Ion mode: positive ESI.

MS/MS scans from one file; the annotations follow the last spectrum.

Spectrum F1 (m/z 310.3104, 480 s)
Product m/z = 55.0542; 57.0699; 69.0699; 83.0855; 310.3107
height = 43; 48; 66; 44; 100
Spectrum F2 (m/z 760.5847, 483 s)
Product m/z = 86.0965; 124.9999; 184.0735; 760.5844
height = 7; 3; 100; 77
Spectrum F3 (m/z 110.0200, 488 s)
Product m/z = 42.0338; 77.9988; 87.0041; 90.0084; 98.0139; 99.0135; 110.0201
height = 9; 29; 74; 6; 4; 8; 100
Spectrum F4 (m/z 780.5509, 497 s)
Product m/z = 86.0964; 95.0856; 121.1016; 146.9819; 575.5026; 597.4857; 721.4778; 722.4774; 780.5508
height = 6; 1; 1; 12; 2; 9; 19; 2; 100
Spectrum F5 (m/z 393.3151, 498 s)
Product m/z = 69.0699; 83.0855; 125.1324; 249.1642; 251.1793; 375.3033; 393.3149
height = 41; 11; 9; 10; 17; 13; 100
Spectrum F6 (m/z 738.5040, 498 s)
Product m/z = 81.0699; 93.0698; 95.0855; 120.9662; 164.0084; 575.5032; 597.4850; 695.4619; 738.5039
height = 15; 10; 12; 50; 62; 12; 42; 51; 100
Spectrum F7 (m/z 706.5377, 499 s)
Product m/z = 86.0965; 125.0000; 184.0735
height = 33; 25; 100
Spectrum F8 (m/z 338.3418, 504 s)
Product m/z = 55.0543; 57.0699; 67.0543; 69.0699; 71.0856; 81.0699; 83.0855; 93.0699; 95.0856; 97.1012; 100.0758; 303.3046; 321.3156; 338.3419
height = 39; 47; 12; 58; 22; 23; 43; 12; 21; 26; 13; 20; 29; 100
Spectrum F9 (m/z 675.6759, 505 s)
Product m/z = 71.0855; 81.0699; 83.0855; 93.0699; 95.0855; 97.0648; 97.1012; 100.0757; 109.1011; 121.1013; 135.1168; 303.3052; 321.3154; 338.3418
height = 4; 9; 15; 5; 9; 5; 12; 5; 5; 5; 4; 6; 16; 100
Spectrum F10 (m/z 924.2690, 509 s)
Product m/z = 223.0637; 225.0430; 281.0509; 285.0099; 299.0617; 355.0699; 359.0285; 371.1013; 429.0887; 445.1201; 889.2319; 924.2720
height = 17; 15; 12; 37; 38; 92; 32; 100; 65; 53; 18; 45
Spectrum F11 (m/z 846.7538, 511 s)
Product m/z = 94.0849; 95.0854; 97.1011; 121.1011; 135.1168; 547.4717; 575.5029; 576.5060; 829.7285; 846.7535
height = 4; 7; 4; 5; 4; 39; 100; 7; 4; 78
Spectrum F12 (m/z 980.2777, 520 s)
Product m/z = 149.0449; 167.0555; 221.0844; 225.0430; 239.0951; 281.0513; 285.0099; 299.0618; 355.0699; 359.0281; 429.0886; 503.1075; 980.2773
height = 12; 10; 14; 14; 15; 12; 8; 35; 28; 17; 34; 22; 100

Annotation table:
F1 (310.3104): Composition C20H40NO+; not identified further.
Peak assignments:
- 55.0542 = C4H7+
- 57.0699 = C4H9+
- 69.0699 = C5H9+
- 83.0855 = C6H11+
- 310.3107 = precursor
F2 (760.5847): C42H83NO8P+; most likely C42H82NO8P as [M+H]+. No structure assigned. Class: Glycerophospholipids.
Peak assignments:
- 86.0965 = C5H12N+
- 184.0735 = C5H15NO4P+
- 760.5844 = precursor
F3 (110.0200): No confident match or formula.
F4 (780.5509): C42H80NNaO8P+; most likely C42H80NO8P as [M+Na]+. No structure assigned.
Peak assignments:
- 86.0964 = C5H12N+
- 95.0856 = C7H11+
- 121.1016 = C9H13+
- 146.9819 = C2H5NaO4P+
- 721.4778 = C39H71NaO8P+ loss of C3H9N
- 780.5508 = precursor
F5 (393.3151): Composition C28H41O+; not identified further.
Chance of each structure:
- 4-pentyl-1-[4-(4-pentylphenyl)phenyl]cyclohexan-1-ol, CCCCCc1ccc(-c2ccc(C3(O)CCC(CCCCC)CC3)cc2)cc1 as [M+H]+, p=6%
- ergosta-7,9(11),22-trien-3beta,5beta,6beta-triol, CC(C)C(C)C=CC(C)C1CCC2C3=CC(O)C4(O)CC(O)CCC4(C)C3=CCC21C as [M+H-2H2O]+, p=4%
- none of these, p=90%
Peak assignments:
- 69.0699 = C5H9+
- 83.0855 = C6H11+
- 125.1324 = C9H17+
- 249.1642 = C19H21+
- 251.1793 = C19H23+
- 393.3149 = precursor
F6 (738.5040): C39H74NNaO8P+; most likely C39H74NO8P as [M+Na]+. No structure assigned. Class: Glycerophospholipids.
Peak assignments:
- 81.0699 = C6H9+
- 93.0698 = C7H9+
- 95.0855 = C7H11+
- 164.0084 = C2H8NNaO4P+
- 575.5032 = C37H67O4+
- 597.4850 = C37H66NaO4+
- 695.4619 = C37H69NaO8P+ loss of C2H5N
- 738.5039 = precursor
F7 (706.5377): C38H77NO8P+; most likely C38H76NO8P as [M+H]+. No structure assigned. Class: Glycerophospholipids.
Peak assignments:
- 86.0965 = C5H12N+
- 125.0000 = C2H6O4P+
- 184.0735 = C5H15NO4P+
F8 (338.3418): FA 22:1 amide, C22H43NO, [M+H]+ (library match). Class: fatty acid amide.
Peak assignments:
- 55.0543 = C4H7+
- 57.0699 = C4H9+
- 67.0543 = C5H7+
- 69.0699 = C5H9+
- 71.0856 = C5H11+
- 81.0699 = C6H9+
- 83.0855 = C6H11+
- 93.0699 = C7H9+
- 95.0856 = C7H11+
- 97.1012 = C7H13+
- 100.0758 = C5H10NO+
- 303.3046 = C22H39+ loss of H2O + NH3
- 321.3156 = C22H41O+ loss of NH3
- 338.3419 = precursor
F9 (675.6759): Composition C44H87N2O2+; not identified further. Class: Fatty Acyls.
Peak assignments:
- 71.0855 = C5H11+
- 81.0699 = C6H9+
- 83.0855 = C6H11+
- 93.0699 = C7H9+
- 95.0855 = C7H11+
- 97.0648 = C6H9O+
- 97.1012 = C7H13+
- 100.0757 = C5H10NO+
- 109.1011 = C8H13+
- 121.1013 = C9H13+
- 135.1168 = C10H15+
- 303.3052 = C22H39+
- 321.3154 = C22H41O+
- 338.3418 = C22H44NO+
F10 (924.2690): Not annotated.
F11 (846.7538): Level 3: TG 50:3 | C53H96O6 | [M+NH4]+.
Peak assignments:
- 95.0854 = C7H11+
- 121.1011 = C9H13+
- 135.1168 = C10H15+
- 547.4717 = C35H63O4+
- 575.5029 = C37H67O4+
- 846.7535 = precursor
F12 (980.2777): No confident match or formula.
